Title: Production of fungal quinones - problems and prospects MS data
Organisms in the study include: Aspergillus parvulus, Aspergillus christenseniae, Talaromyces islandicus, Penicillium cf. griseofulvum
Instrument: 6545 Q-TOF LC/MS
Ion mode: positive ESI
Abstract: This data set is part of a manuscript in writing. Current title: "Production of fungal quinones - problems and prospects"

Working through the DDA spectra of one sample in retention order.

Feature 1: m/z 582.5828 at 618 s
very strong [50-100%]:
311.2947 [C20H39O2+] 298.3106 [C19H40NO+]
strong [20-50%]:
88.0750
medium [5-20%]:
582.5795 [precursor] 316.3212 [C19H42NO2+] 57.0692 [C4H9+]
weak [0-5%]:
85.1007 [C6H13+] 71.0852 [C5H11+] 70.0645 43.0531 [C3H7+]
Assignment: Ion formula C37H76NO3+; adduct and structure open.

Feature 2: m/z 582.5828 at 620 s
very strong [50-100%]:
311.2947 [C20H39O2+] 298.3105 [C19H40NO+]
strong [20-50%]:
88.0751
medium [5-20%]:
582.5786 [precursor] 316.3206 [C19H42NO2+] 102.0902 71.0850 [C5H11+] 57.0692 [C4H9+] 43.0533 [C3H7+]
weak [0-5%]:
312.2986 69.0688 [C5H9+]
Assignment: Ion formula C37H76NO3+; adduct and structure open.

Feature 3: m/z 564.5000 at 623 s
very strong [50-100%]:
528.4769 [C35H62NO2+ (loss of 2 H2O)] 510.4671 [C35H60NO+ (loss of 3 H2O)] 276.2671 [C19H34N+] 252.2323 [C16H30NO+]
strong [20-50%]:
546.4865 [C35H64NO3+ (loss of H2O)] 348.2890 [C22H38NO2+] 294.2787 [C19H36NO+] 259.2415 [C19H31+]
medium [5-20%]:
498.4667 [C34H60NO+ (loss of CH6O3)] 482.4713 [C34H60N+ (loss of CH6O4)] 366.3001 [C22H40NO3+] 334.2675 277.2525 [C19H33O+] 247.2401 [C18H31+] 105.0691 [C8H9+] 69.0689 [C5H9+] 60.0438 [C2H6NO+] 56.0481 [C3H6N+]
Assignment: Best ion formula, uncertain: C35H66NO4+.

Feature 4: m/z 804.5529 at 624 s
very strong [50-100%]:
621.4832 146.9818 [C2H5NaO4P+]
strong [20-50%]:
745.4766 [C41H71NaO8P+ (loss of C3H9N)] 599.5009 86.0961 [C5H12N+]
medium [5-20%]:
804.5493 [precursor] 622.4845
weak [0-5%]:
465.2358
Assignment: C44H80NNaO8P+; most likely C44H80NO8P as [M+Na]+. No structure assigned. Likely class: Glycerophospholipids.

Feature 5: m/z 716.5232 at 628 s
very strong [50-100%]:
575.5027 [C37H67O4+] 123.1162 [C9H15+] 95.0848 [C7H11+] 71.0852 [C5H11+] 67.0535 [C5H7+]
strong [20-50%]:
109.0997 [C8H13+] 85.0998 [C6H13+] 83.0845 [C6H11+] 81.0696 [C6H9+] 57.0691 [C4H9+] 44.0488 [C2H6N+]
medium [5-20%]:
576.5065 337.2750 263.2349 [C18H31O+] 151.1481 [C11H19+] 121.1008 [C9H13+] 97.1014 [C7H13+] 43.0530 [C3H7+]
Assignment: Level 3: PE 34:2 | C39H74NO8P | [M+H]+.

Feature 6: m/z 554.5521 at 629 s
very strong [50-100%]:
311.2935 [C20H39O2+] 298.3101 [C19H40NO+] 283.2636 [C18H35O2+] 270.2794 [C17H36NO+]
strong [20-50%]:
264.2686 [C18H34N+] 102.0903 97.0995 [C7H13+] 57.0690 [C4H9+]
medium [5-20%]:
554.5506 [precursor] 284.2672 254.2797 111.1156 [C8H15+] 88.0753 85.0985 81.0696 [C6H9+] 71.0847 [C5H11+] 67.0544 [C5H7+] 56.0497
Assignment: Ion formula C35H72NO3+; adduct and structure open.

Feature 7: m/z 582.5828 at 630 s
very strong [50-100%]:
311.2943 [C20H39O2+] 298.3108 [C19H40NO+]
strong [20-50%]:
88.0753
medium [5-20%]:
582.5818 [precursor] 102.0908 85.1017 [C6H13+] 57.0690 [C4H9+]
weak [0-5%]:
316.3200 [C19H42NO2+] 299.3146
Assignment: Ion formula C37H76NO3+; adduct and structure open.

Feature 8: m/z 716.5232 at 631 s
very strong [50-100%]:
575.5030 [C37H67O4+] 95.0842 [C7H11+]
strong [20-50%]:
109.1006 [C8H13+] 97.1003 [C7H13+] 85.1013 [C6H13+] 81.0694 [C6H9+] 71.0855 [C5H11+] 69.0692 [C5H9+] 57.0691 [C4H9+] 43.0531 [C3H7+]
medium [5-20%]:
306.2820 153.1259 [C10H17O+] 149.1322 [C11H17+] 121.1009 [C9H13+] 79.0538 [C6H7+] 67.0537 [C5H7+] 57.0326 [C3H5O+] 44.0488 [C2H6N+]
Assignment: phosphatidylethanolamine; PE 34:2; C39H74NO8P; [M+H]+.

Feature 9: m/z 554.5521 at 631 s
very strong [50-100%]:
311.2936 [C20H39O2+] 298.3107 [C19H40NO+] 270.2797 [C17H36NO+] 88.0757
strong [20-50%]:
283.2631 [C18H35O2+] 264.2707 70.0644 57.0693 [C4H9+]
medium [5-20%]:
554.5518 [precursor] 316.3215 [C19H42NO2+] 288.2940 226.2519 [C15H32N+] 111.1154 [C8H15+] 102.0905 85.1001 [C6H13+] 71.0849 [C5H11+] 60.0439 44.0496
Assignment: Ion formula C35H72NO3+; adduct and structure open.

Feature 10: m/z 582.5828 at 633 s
very strong [50-100%]:
311.2945 [C20H39O2+] 298.3108 [C19H40NO+]
medium [5-20%]:
582.5815 [precursor] 316.3208 [C19H42NO2+] 102.0908 88.0746 57.0690 [C4H9+]
weak [0-5%]:
270.2783 [C17H36NO+]
Assignment: Ion formula C37H76NO3+; adduct and structure open.

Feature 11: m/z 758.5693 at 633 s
very strong [50-100%]:
758.5680 [precursor]
medium [5-20%]:
184.0721 [C5H15NO4P+]
weak [0-5%]:
713.5048 [C40H74O8P+ (loss of C2H7N)] 102.0907 [C5H12NO+]
Assignment: C42H81NO8P+; most likely C42H80NO8P as [M+H]+. No structure assigned. Likely class: Glycerophospholipids.

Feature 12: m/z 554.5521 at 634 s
very strong [50-100%]:
311.2956 [C20H39O2+] 298.3103 [C19H40NO+] 283.2637 [C18H35O2+] 270.2788 [C17H36NO+]
strong [20-50%]:
88.0748 57.0690 [C4H9+]
medium [5-20%]:
317.3254 316.3207 [C19H42NO2+] 288.2901 [C17H38NO2+] 271.2792 264.2680 [C18H34N+] 150.0647 109.0993 [C8H13+] 102.0906 71.0851 [C5H11+] 70.0645 69.0681 [C5H9+] 60.0438
Assignment: Ion formula C35H72NO3+; adduct and structure open.

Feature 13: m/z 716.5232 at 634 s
very strong [50-100%]:
575.5041 [C37H67O4+] 109.0999 [C8H13+] 95.0849 [C7H11+] 57.0690 [C4H9+]
strong [20-50%]:
313.2730 [C19H37O3+] 239.2358 [C16H31O+] 175.1465 [C13H19+] 123.1173 [C9H15+] 93.0695 [C7H9+] 83.0857 [C6H11+] 67.0534 [C5H7+] 60.0440 [C2H6NO+]
medium [5-20%]:
161.1315 [C12H17+] 153.1271 [C10H17O+] 102.0902 [C5H12NO+] 97.0999 [C7H13+] 71.0843 [C5H11+] 69.0687 [C5H9+]
Assignment: phosphatidylethanolamine; PE 34:2; C39H74NO8P; [M+H]+.

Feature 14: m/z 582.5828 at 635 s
very strong [50-100%]:
311.2944 [C20H39O2+] 298.3100 [C19H40NO+]
strong [20-50%]:
88.0748
medium [5-20%]:
582.5797 [precursor] 102.0900 57.0690 [C4H9+] 43.0532 [C3H7+]
weak [0-5%]:
316.3187 [C19H42NO2+] 71.0849 [C5H11+] 42.0334
Assignment: Ion formula C37H76NO3+; adduct and structure open.

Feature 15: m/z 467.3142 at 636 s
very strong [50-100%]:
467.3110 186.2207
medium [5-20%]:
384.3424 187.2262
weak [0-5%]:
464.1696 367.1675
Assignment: No annotation.

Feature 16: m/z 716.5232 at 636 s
very strong [50-100%]:
716.5228 [precursor] 575.5037 [C37H67O4+] 102.0901 [C5H12NO+]
strong [20-50%]:
60.0436 [C2H6NO+]
medium [5-20%]:
186.2191 [C12H28N+] 101.0691
weak [0-5%]:
576.5051 320.2670
Assignment: Level 3: PE 34:2 | C39H74NO8P | [M+H]+.

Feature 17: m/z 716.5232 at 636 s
very strong [50-100%]:
575.5043 [C37H67O4+]
strong [20-50%]:
102.0903 [C5H12NO+] 60.0439 [C2H6NO+]
medium [5-20%]:
716.5210 [precursor] 175.1475 [C13H19+] 155.0097 [C3H8O5P+] 44.0481 [C2H6N+]
weak [0-5%]:
337.2696 [C21H37O3+]
Assignment: Level 3: PE 34:2 | C39H74NO8P | [M+H]+.

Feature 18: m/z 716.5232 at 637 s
very strong [50-100%]:
575.5023 [C37H67O4+] 60.0437 [C2H6NO+] 57.0689 [C4H9+]
strong [20-50%]:
282.2776 [C18H36NO+] 151.1479 [C11H19+] 137.1317 [C10H17+] 101.0694 95.0837 [C7H11+] 71.0849 [C5H11+]
medium [5-20%]:
337.1523 [C18H26O4P+] 186.2200 [C12H28N+] 124.0162 109.1009 [C8H13+] 107.0835 102.0902 [C5H12NO+] 83.0854 [C6H11+] 81.0700 [C6H9+] 67.0527 [C5H7+]
Assignment: Lipid: PE 34:2 (C39H74NO8P, [M+H]+).

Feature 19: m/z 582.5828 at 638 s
very strong [50-100%]:
311.2938 [C20H39O2+] 298.3103 [C19H40NO+]
strong [20-50%]:
88.0751
medium [5-20%]:
316.3209 [C19H42NO2+] 102.0901 70.0644 57.0690 [C4H9+] 41.0381 [C3H5+]
weak [0-5%]:
582.5787 [precursor] 69.0686 [C5H9+]
Assignment: Ion formula C37H76NO3+; adduct and structure open.

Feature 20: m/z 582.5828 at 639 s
very strong [50-100%]:
582.5807 [precursor]
medium [5-20%]:
311.2953 [C20H39O2+] 298.3112 [C19H40NO+]
weak [0-5%]:
527.3684 328.3208 [C20H42NO2+] 316.3211 [C19H42NO2+] 312.2955 174.1140
Assignment: Ion formula C37H76NO3+; adduct and structure open.

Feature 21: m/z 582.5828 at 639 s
very strong [50-100%]:
311.2937 [C20H39O2+] 298.3099 [C19H40NO+]
strong [20-50%]:
88.0745 57.0689 [C4H9+]
medium [5-20%]:
418.1854 316.3236 102.0918 85.1009 [C6H13+] 83.0839 [C6H11+] 79.0545 [C6H7+] 71.0851 [C5H11+] 70.0634 43.0531 [C3H7+]
Assignment: Ion formula C37H76NO3+; adduct and structure open.

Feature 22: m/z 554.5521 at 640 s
very strong [50-100%]:
311.2946 [C20H39O2+] 283.2628 [C18H35O2+] 270.2791 [C17H36NO+]
strong [20-50%]:
298.3104 [C19H40NO+] 102.0898 88.0753 71.0850 [C5H11+]
medium [5-20%]:
527.3373 325.1785 284.2653 226.2509 [C15H32N+] 150.0625 69.9185
weak [0-5%]:
554.5453 [precursor] 283.6964 95.0833 43.0548 [C3H7+]
Assignment: Ion formula C35H72NO3+; adduct and structure open.

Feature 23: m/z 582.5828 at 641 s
very strong [50-100%]:
311.2951 [C20H39O2+] 298.3105 [C19H40NO+]
strong [20-50%]:
88.0751
medium [5-20%]:
582.5786 [precursor] 316.3211 [C19H42NO2+] 299.3108 165.1263 [C11H17O+] 102.0900 73.0274 [C3H5O2+] 71.0851 [C5H11+] 70.0635 57.0688 [C4H9+]
weak [0-5%]:
272.2812 254.2834 [C17H36N+]
Assignment: Ion formula C37H76NO3+; adduct and structure open.

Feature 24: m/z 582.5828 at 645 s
very strong [50-100%]:
311.2937 [C20H39O2+] 298.3103 [C19H40NO+]
strong [20-50%]:
582.5861 [precursor]
medium [5-20%]:
339.3264 [C22H43O2+] 316.3210 [C19H42NO2+] 302.2142 281.1234 272.2984 270.2766 [C17H36NO+] 102.0908 [C5H12NO+] 88.0853 88.0744 [C4H10NO+] 71.0846 [C5H11+]
weak [0-5%]:
351.0638 311.2539 [C19H35O3+] 298.8194
Assignment: Ion formula C37H76NO3+; adduct and structure open.

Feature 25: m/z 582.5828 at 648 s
very strong [50-100%]:
311.2951 [C20H39O2+] 298.3109 [C19H40NO+] 88.0755 [C4H10NO+]
strong [20-50%]:
46.0651 [C2H8N+]
medium [5-20%]:
582.5845 [precursor] 299.3144 282.2779 [C18H36NO+] 257.2283 138.0315 123.1144 62.0601 [C2H8NO+]
weak [0-5%]:
71.0851 [C5H11+] 60.0818 [C3H10N+] 44.0495 [C2H6N+]
Assignment: Ion formula C37H76NO3+; adduct and structure open. Likely class: Fatty Acyls.

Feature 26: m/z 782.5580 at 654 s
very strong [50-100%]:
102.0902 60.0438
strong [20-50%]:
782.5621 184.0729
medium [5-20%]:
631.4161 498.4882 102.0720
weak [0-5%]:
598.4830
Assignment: Unknown.

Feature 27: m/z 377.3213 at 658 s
very strong [50-100%]:
69.0692 [C5H9+]
strong [20-50%]:
377.3192 [precursor] 83.0849 [C6H11+]
medium [5-20%]:
269.2227 253.1937 [C19H25+] 252.1879 251.1788 [C19H23+] 199.1486 [C15H19+] 183.1160 [C14H15+] 135.1158 [C10H15+] 109.0993 [C8H13+] 81.0695 [C6H9+] 71.0853 [C5H11+] 57.0691 [C4H9+] 45.0328
weak [0-5%]:
197.1333 [C15H17+] 185.1321 [C14H17+] 82.0717
Assignment: Ion formula C28H41+; adduct and structure open.
Candidates for C28H44O2 [M+H-2H2O]+, with the chance of each: CC(C)C(C)C=CC(C)C1CC=C2C3=C(CCC21C)C1(C)CCC(O)CC1(O)CC3 (in silico): 9%; 5,6-Epoxyergosterol, CC(C)C(C)C=CC(C)C1CCC2C3=CC4OC45CC(O)CCC5(C)C3CCC21C: 7%; CC(C)C(C)C=CC(C)C1CCC2C3=CC(O)C4CC(O)CCC4(C)C3=CCC21C (in silico): 3%; something else: 81%

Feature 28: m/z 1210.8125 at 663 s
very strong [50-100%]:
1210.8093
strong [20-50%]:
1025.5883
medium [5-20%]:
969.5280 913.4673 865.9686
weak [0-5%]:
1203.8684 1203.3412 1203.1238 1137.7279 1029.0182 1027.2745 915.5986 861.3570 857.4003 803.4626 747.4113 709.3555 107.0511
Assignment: No confident match or formula.

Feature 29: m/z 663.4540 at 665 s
very strong [50-100%]:
663.4524 [precursor] 607.3907 [C38H56O4P+ (loss of C4H8)]
strong [20-50%]:
551.3277 [C34H48O4P+] 495.2639 [C30H40O4P+]
medium [5-20%]:
608.3939
weak [0-5%]:
552.3319
Assignment: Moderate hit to Tris(2,4-di-tert-butylphenyl)phosphate, CC(C)(C)c1ccc(OP(=O)(Oc2ccc(C(C)(C)C)cc2C(C)(C)C)Oc2ccc(C(C)(C)C)cc2C(C)(C)C)c(C(C)(C)C)c1; C42H63O4P as [M+H]+. The formula is firmer than the structure.
